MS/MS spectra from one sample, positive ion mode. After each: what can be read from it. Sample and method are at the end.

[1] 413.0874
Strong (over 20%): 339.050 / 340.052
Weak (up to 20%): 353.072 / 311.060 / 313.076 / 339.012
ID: Composition C21H17O9+; not identified further. May be an in-source fragment. (p = 0.93). It comes off at 3.5 min.
Peak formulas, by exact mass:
- 339.050 C18H11O7+ (loss of C3H6O2)

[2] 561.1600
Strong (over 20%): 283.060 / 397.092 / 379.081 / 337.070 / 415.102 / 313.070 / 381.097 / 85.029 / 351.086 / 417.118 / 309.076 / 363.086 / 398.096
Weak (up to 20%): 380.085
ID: cassiaoccidentalin A, CC1OC(c2c(O)cc3oc(-c4ccc(O)cc4)cc(=O)c3c2O)C(OC2OC(C)C(O)C(O)C2O)C(=O)C1O or a close isomer (C27H28O13, [M+H]+). Likely class: Flavonoids. (p = 0.92). It comes off at 3.1 min.
Chance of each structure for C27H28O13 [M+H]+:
- cassiaoccidentalin A, CC1OC(c2c(O)cc3oc(-c4ccc(O)cc4)cc(=O)c3c2O)C(OC2OC(C)C(O)C(O)C2O)C(=O)C1O, p=0.17
- CC1OC(c2c(O)cc(O)c3c(=O)cc(-c4ccc(O)cc4)oc23)C(OC2OC(C)C(O)C(O)C2O)C(=O)C1O, p=0.04
- something else, p=0.79
Peak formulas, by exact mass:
- 417.118 C21H21O9+
- 415.102 C21H19O9+
- 397.092 C21H17O8+
- 381.097 C21H17O7+
- 379.081 C21H15O7+
- 363.086 C21H15O6+
- 351.086 C20H15O6+
- 337.070 C19H13O6+
- 313.070 C17H13O6+
- 309.076 C18H13O5+
- 283.060 C16H11O5+
- 85.029 C4H5O2+

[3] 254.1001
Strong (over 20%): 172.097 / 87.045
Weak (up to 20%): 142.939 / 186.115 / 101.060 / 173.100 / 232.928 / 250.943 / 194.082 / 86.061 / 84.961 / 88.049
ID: Ion C10H17NNaO5+, likely [M+Na]+ of C10H17NO5; structure open. Likely class: Carboxylic acids and derivatives. Another ion of the same compound would help confirm this. (p = 0.91). It comes off at 3.4 min.
Peak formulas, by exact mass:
- 194.082 C10H12NO3+ (loss of H5NaO2)
- 172.097 C8H14NO3+ (loss of C2H3NaO2)
- 101.060 C5H9O2+
- 87.045 C4H7O2+

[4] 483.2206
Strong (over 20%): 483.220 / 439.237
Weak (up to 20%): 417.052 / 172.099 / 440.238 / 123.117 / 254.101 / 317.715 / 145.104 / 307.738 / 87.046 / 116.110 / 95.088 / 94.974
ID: Unassigned. It comes off at 3.2 min.

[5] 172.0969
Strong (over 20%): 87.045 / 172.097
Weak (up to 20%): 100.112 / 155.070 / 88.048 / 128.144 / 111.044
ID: Composition C8H14NO3+; not identified further. (p = 0.99). It comes off at 3.3 min.
Peak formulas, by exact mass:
- 172.097 C8H14NO3+ precursor
- 155.070 C8H11O3+ (loss of NH3)
- 111.044 C6H7O2+ (loss of C2H7NO)
- 100.112 C6H14N+ (loss of C2O3)
- 87.045 C4H7O2+ (loss of C4H7NO)

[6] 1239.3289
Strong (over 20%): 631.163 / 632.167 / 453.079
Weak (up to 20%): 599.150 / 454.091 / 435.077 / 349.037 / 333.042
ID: Unknown. It comes off at 3.1 min.

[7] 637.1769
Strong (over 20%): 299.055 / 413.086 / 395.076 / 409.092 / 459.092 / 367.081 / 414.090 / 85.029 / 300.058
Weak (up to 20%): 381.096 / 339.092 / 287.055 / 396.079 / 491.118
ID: Ion C29H33O16+, likely [M+H]+ of C29H32O16; structure open. (p = 0.99). It comes off at 3.4 min.
Peak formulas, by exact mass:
- 491.118 C23H23O12+
- 459.092 C22H19O11+
- 413.086 C21H17O9+
- 409.092 C22H17O8+
- 395.076 C21H15O8+
- 367.081 C20H15O7+
- 339.092 C12H19O11+
- 299.055 C16H11O6+
- 287.055 C15H11O6+
- 85.029 C4H5O2+

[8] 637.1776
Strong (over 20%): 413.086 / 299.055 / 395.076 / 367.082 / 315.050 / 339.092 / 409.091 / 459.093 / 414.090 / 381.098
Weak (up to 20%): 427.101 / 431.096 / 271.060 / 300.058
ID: Ion C29H33O16+, likely [M+H]+ of C29H32O16; structure open. (p = 0.99). It comes off at 3.3 min.
Peak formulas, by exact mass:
- 459.093 C22H19O11+
- 413.086 C21H17O9+
- 409.091 C22H17O8+
- 395.076 C21H15O8+
- 381.098 C21H17O7+
- 367.082 C20H15O7+
- 339.092 C12H19O11+
- 315.050 C16H11O7+
- 299.055 C16H11O6+
- 271.060 C15H11O5+

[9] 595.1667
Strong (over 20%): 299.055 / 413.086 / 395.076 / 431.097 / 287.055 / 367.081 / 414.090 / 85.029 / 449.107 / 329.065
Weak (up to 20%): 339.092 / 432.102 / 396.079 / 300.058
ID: Composition C27H31O15+; not identified further. (p = 1.00). It comes off at 3.5 min.
Peak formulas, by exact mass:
- 449.107 C21H21O11+
- 431.097 C21H19O10+
- 413.086 C21H17O9+
- 367.081 C20H15O7+
- 339.092 C12H19O11+
- 299.055 C16H11O6+
- 287.055 C15H11O6+
- 85.029 C4H5O2+

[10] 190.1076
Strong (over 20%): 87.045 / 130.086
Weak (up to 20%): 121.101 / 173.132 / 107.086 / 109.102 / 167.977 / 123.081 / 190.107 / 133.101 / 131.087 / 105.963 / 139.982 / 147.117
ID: Composition C8H16NO4+; not identified further. Likely class: Carboxylic acids and derivatives. (p = 1.00). It comes off at 3.2 min.
Peak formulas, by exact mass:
- 190.107 C8H16NO4+ precursor
- 130.086 C6H12NO2+ (loss of C2H4O2)
- 87.045 C4H7O2+

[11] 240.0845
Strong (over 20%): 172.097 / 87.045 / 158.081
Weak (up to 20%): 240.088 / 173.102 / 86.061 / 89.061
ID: Ion C9H15NNaO5+, likely [M+Na]+ of C9H15NO5; structure open. Likely class: Carboxylic acids and derivatives. Another ion of the same compound would help confirm this. (p = 0.92). It comes off at 3.3 min.
Peak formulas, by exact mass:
- 172.097 C8H14NO3+ (loss of CHNaO2)
- 158.081 C7H12NO3+ (loss of C2H3NaO2)
- 87.045 C4H7O2+

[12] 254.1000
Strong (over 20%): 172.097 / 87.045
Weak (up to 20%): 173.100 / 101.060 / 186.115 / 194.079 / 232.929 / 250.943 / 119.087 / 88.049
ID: Ion C10H17NNaO5+, likely [M+Na]+ of C10H17NO5; structure open. Likely class: Carboxylic acids and derivatives. Another ion of the same compound would help confirm this. (p = 0.91). It comes off at 3.3 min.
Peak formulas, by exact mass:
- 194.079 C8H13NNaO3+ (loss of C2H4O2)
- 172.097 C8H14NO3+ (loss of C2H3NaO2)
- 101.060 C5H9O2+
- 87.045 C4H7O2+

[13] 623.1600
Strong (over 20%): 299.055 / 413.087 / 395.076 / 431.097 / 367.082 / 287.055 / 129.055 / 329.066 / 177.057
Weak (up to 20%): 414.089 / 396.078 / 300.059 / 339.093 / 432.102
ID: Ion C28H31O16+, likely [M+H]+ of C28H30O16; structure open. (p = 0.96). It comes off at 3.0 min.
Peak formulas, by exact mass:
- 431.097 C21H19O10+
- 413.087 C21H17O9+
- 395.076 C21H15O8+
- 367.082 C20H15O7+
- 339.093 C12H19O11+
- 329.066 C17H13O7+
- 299.055 C16H11O6+
- 287.055 C15H11O6+
- 129.055 C6H9O3+

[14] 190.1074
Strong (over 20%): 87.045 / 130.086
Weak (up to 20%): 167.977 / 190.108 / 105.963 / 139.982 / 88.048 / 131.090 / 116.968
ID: Composition C8H16NO4+; not identified further. (p = 1.00). It comes off at 3.1 min.
Peak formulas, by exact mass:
- 190.108 C8H16NO4+ precursor
- 130.086 C6H12NO2+ (loss of C2H4O2)
- 87.045 C4H7O2+

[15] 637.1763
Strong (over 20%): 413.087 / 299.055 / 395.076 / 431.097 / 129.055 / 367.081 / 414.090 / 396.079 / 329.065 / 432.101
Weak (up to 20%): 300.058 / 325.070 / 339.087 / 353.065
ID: Ion C29H33O16+, likely [M+H]+ of C29H32O16; structure open. (p = 0.99). It comes off at 3.1 min.
Peak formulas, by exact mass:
- 431.097 C21H19O10+
- 413.087 C21H17O9+
- 395.076 C21H15O8+
- 367.081 C20H15O7+
- 353.065 C19H13O7+
- 339.087 C19H15O6+
- 329.065 C17H13O7+
- 325.070 C18H13O6+
- 299.055 C16H11O6+
- 129.055 C6H9O3+

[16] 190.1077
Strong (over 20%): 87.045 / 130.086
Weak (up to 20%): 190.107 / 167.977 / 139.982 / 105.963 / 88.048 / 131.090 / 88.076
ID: Composition C8H16NO4+; not identified further. (p = 1.00). It comes off at 3.4 min.
Peak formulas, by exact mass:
- 190.107 C8H16NO4+ precursor
- 130.086 C6H12NO2+ (loss of C2H4O2)
- 88.076 C4H10NO+
- 87.045 C4H7O2+

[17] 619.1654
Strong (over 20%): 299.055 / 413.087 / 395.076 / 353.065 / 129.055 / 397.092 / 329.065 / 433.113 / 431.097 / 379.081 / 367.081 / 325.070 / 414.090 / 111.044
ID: Ion C29H31O15+, likely [M+H]+ of C29H30O15; structure open. Likely class: Flavonoids. (p = 0.96). It comes off at 3.2 min.
Chance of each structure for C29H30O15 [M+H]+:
- CC(=O)OC1C(O)C(C)OC(OC2C(=O)C(O)C(C)OC2c2c(O)cc3oc(-c4ccc(O)c(O)c4)cc(=O)c3c2O)C1O (in silico), p=0.12
- CC(=O)OC1C(C)OC(OC2C(=O)C(O)C(C)OC2c2c(O)cc3oc(-c4ccc(O)c(O)c4)cc(=O)c3c2O)C(O)C1O (in silico), p=0.03
- something else, p=0.85
Peak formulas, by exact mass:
- 433.113 C21H21O10+
- 431.097 C21H19O10+
- 413.087 C21H17O9+
- 397.092 C21H17O8+
- 395.076 C21H15O8+
- 379.081 C21H15O7+
- 367.081 C20H15O7+
- 353.065 C19H13O7+
- 329.065 C17H13O7+
- 325.070 C18H13O6+
- 299.055 C16H11O6+
- 129.055 C6H9O3+
- 111.044 C6H7O2+

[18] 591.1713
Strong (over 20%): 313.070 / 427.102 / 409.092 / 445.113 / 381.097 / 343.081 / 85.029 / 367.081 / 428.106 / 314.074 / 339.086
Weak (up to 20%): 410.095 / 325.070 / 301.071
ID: Ion C28H31O14+, likely [M+H]+ of C28H30O14; structure open. Likely class: Flavonoids. (p = 0.97). It comes off at 3.2 min.
Chance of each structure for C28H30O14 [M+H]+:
- COc1cc(-c2cc(=O)c3c(O)c(C4OC(C)C(O)C(=O)C4OC4OC(C)C(O)C(O)C4O)c(O)cc3o2)ccc1O (in silico), p=0.13
- something else, p=0.87
Peak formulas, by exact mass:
- 445.113 C22H21O10+
- 427.102 C22H19O9+
- 409.092 C22H17O8+
- 381.097 C21H17O7+
- 367.081 C20H15O7+
- 343.081 C18H15O7+
- 339.086 C19H15O6+
- 325.070 C18H13O6+
- 313.070 C17H13O6+
- 301.071 C16H13O6+
- 85.029 C4H5O2+

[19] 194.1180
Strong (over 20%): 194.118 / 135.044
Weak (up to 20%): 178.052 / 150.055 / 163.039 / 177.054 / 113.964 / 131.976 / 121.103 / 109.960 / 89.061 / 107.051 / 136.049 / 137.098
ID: Composition C11H16NO2+; not identified further. (p = 0.98). It comes off at 3.5 min.
Peak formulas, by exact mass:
- 194.118 C11H16NO2+ precursor
- 150.055 C8H8NO2+ (loss of C3H8)
- 135.044 C8H7O2+ (loss of C3H9N)

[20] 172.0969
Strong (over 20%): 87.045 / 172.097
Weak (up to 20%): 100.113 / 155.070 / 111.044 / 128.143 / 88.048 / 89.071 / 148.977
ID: Composition C8H14NO3+; not identified further. (p = 0.99). It comes off at 3.1 min.
Peak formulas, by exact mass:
- 172.097 C8H14NO3+ precursor
- 155.070 C8H11O3+ (loss of NH3)
- 111.044 C6H7O2+ (loss of C2H7NO)
- 100.113 C6H14N+ (loss of C2O3)
- 87.045 C4H7O2+ (loss of C4H7NO)

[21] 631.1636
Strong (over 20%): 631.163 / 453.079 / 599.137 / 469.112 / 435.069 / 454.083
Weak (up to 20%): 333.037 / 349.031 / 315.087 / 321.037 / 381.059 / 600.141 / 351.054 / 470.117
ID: Ion C28H32NaO15+, likely [M+Na]+ of C28H32O15; structure open. (p = 0.99). It comes off at 3.2 min.
Peak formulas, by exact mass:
- 631.163 C28H32NaO15+ precursor
- 599.137 C27H28NaO14+ (loss of CH4O)
- 469.112 C22H22NaO10+
- 453.079 C21H18NaO10+
- 435.069 C21H16NaO9+
- 381.059 C18H14NaO8+
- 351.054 C10H16NaO12+
- 349.031 C17H10NaO7+
- 333.037 C17H10NaO6+
- 321.037 C16H10NaO6+
- 315.087 C17H15O6+

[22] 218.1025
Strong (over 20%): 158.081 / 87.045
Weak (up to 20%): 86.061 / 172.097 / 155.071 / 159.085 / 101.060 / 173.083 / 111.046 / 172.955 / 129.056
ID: Ion C9H16NO5+, likely [M+H]+ of C9H15NO5; structure open. Likely class: Carboxylic acids and derivatives. (p = 0.98). It comes off at 3.5 min.
Chance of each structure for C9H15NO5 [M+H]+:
- 2-[2-acetyloxyethyl(formyl)amino]ethyl acetate, CC(=O)OCCN(C=O)CCOC(C)=O, p=0.11
- something else, p=0.89
Peak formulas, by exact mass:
- 172.097 C8H14NO3+ (loss of CH2O2)
- 158.081 C7H12NO3+ (loss of C2H4O2)
- 155.071 C8H11O3+ (loss of CH5NO2)
- 101.060 C5H9O2+
- 87.045 C4H7O2+
- 86.061 C4H8NO+

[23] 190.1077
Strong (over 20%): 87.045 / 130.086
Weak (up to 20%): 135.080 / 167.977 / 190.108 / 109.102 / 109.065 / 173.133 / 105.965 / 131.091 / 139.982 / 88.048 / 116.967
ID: Composition C8H16NO4+; not identified further. (p = 1.00). It comes off at 3.3 min.
Peak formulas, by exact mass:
- 190.108 C8H16NO4+ precursor
- 130.086 C6H12NO2+ (loss of C2H4O2)
- 109.065 C7H9O+ (loss of CH7NO3)
- 87.045 C4H7O2+

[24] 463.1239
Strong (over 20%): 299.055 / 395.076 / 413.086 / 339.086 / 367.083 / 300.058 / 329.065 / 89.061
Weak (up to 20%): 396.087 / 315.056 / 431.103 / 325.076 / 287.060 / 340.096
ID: Composition C22H23O11+; not identified further. (p = 1.00). It comes off at 3.2 min.
Peak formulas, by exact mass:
- 413.086 C21H17O9+ (loss of CH6O2)
- 396.087 C21H16O8+•
- 395.076 C21H15O8+ (loss of CH8O3)
- 367.083 C20H15O7+ (loss of C2H8O4)
- 340.096 C19H16O6+•
- 339.086 C19H15O6+
- 329.065 C17H13O7+
- 325.076 C11H17O11+
- 299.055 C16H11O6+
- 287.060 C8H15O11+

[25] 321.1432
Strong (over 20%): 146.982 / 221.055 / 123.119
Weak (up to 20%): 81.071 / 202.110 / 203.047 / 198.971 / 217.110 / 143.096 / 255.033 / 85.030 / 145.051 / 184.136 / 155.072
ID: Unknown. It comes off at 3.3 min.

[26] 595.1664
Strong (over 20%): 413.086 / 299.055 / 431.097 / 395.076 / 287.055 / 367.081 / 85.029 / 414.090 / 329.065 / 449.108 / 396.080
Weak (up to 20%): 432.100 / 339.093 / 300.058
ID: Composition C27H31O15+; not identified further. (p = 1.00). It comes off at 3.4 min.
Peak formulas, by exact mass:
- 449.108 C21H21O11+
- 431.097 C21H19O10+
- 413.086 C21H17O9+
- 367.081 C20H15O7+
- 339.093 C12H19O11+
- 329.065 C17H13O7+
- 299.055 C16H11O6+
- 287.055 C15H11O6+
- 85.029 C4H5O2+

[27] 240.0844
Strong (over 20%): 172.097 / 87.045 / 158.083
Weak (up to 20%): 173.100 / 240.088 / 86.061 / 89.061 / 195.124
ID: Ion C9H15NNaO5+, likely [M+Na]+ of C9H15NO5; structure open. Another ion of the same compound would help confirm this. (p = 0.92). It comes off at 3.4 min.
Peak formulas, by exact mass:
- 172.097 C8H14NO3+ (loss of CHNaO2)
- 87.045 C4H7O2+

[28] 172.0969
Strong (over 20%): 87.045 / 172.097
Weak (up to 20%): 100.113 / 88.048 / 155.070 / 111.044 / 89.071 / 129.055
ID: Composition C8H14NO3+; not identified further. (p = 0.99). It comes off at 3.2 min.
Peak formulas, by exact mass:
- 172.097 C8H14NO3+ precursor
- 155.070 C8H11O3+ (loss of NH3)
- 129.055 C6H9O3+ (loss of C2H5N)
- 111.044 C6H7O2+ (loss of C2H7NO)
- 100.113 C6H14N+ (loss of C2O3)
- 87.045 C4H7O2+ (loss of C4H7NO)

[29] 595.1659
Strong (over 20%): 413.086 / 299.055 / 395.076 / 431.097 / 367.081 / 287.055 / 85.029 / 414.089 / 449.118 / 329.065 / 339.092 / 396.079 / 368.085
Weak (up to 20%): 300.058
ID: Composition C27H31O15+; not identified further. (p = 1.00). It comes off at 3.1 min.
Peak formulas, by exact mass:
- 431.097 C21H19O10+
- 413.086 C21H17O9+
- 367.081 C20H15O7+
- 339.092 C12H19O11+
- 329.065 C17H13O7+
- 299.055 C16H11O6+
- 287.055 C15H11O6+
- 85.029 C4H5O2+

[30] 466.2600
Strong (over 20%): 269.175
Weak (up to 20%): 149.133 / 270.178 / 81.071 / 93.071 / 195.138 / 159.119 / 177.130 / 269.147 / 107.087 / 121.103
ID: Unknown. It comes off at 3.3 min.

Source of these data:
Source: Zea mays
Acquired on: Q-Exactive
Health: infected
Method: Q-Exactive LC-MS/MS
Dataset: 3D-Maize I
Accession: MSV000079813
